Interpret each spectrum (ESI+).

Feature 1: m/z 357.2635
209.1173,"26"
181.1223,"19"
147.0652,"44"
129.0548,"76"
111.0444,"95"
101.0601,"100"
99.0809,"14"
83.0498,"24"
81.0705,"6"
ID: Likely formula C20H36O5 ([M+H]+, ion C20H37O5+). Elutes at 368 s.
Peak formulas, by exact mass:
- 181.1223 = C11H17O2+
- 147.0652 = C6H11O4+
- 129.0548 = C6H9O3+
- 111.0444 = C6H7O2+
- 101.0601 = C5H9O2+
- 99.0809 = C6H11O+
- 83.0498 = C5H7O+
- 81.0705 = C6H9+

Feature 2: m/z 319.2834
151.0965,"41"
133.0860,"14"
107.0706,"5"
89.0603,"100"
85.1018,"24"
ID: C18H38O4, [M+H]+: Triethylene Glycol Monododecyl Ether or an isomer (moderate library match). CCCCCCCCCCCCOCCOCCOCCO Branching and double-bond position are not determined by this spectrum. Elutes at 371 s.
Peak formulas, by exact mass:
- 151.0965 = C6H15O4+
- 107.0706 = C4H11O3+
- 85.1018 = C6H13+

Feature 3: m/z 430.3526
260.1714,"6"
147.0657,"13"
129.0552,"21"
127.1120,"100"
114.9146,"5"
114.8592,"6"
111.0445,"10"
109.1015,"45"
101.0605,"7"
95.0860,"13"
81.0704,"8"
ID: Tentative composition C24H48NO5+. Elutes at 372 s.
Peak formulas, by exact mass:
- 147.0657 = C6H11O4+
- 129.0552 = C6H9O3+
- 127.1120 = C8H15O+
- 111.0445 = C6H7O2+
- 109.1015 = C8H13+
- 101.0605 = C5H9O2+
- 95.0860 = C7H11+
- 81.0704 = C6H9+

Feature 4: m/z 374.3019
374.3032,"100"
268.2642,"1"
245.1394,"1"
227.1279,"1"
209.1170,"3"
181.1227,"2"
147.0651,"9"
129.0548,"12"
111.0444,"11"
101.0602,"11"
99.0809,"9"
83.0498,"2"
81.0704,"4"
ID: The ion is C22H41NNaO2+. Another ion of the same compound would help confirm this. Elutes at 373 s.
Peak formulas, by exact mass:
- 374.3032 = precursor
- 268.2642 = C17H34NO+
- 181.1227 = C11H17O2+
- 111.0444 = C6H7O2+
- 101.0602 = C5H9O2+
- 99.0809 = C6H11O+
- 83.0498 = C5H7O+
- 81.0704 = C6H9+

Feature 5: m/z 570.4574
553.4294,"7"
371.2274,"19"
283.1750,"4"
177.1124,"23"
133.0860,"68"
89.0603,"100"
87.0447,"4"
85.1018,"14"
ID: Likely formula C29H60O9 ([M+NH4]+, ion C29H64NO9+). Elutes at 376 s.
Peak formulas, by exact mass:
- 283.1750 = C12H27O7+
- 177.1124 = C8H17O4+
- 133.0860 = C6H13O3+
- 89.0603 = C4H9O2+
- 87.0447 = C4H7O2+
- 85.1018 = C6H13+
Ranked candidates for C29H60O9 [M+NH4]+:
- CCCCCCCCCCCC(C)OCCOCCOCCOCCOCCOCCOCCOCCO 0.26
- CCCCCCCCCCCCCOCCOCCOCCOCCOCCOCCOCCOCCO 0.14
- CCCCCCCCCCC(CC)OCCOCCOCCOCCOCCOCCOCCOCCO (in silico) 0.04
- CCCCCCC(CCCCCC)OCCOCCOCCOCCOCCOCCOCCOCCO (in silico) 0.03
- none of these 0.53

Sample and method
Mass spectrometer: Q Exactive
Preparation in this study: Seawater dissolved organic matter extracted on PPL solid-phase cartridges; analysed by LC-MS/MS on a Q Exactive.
Sample metadata: run type: pooled QC
Dataset: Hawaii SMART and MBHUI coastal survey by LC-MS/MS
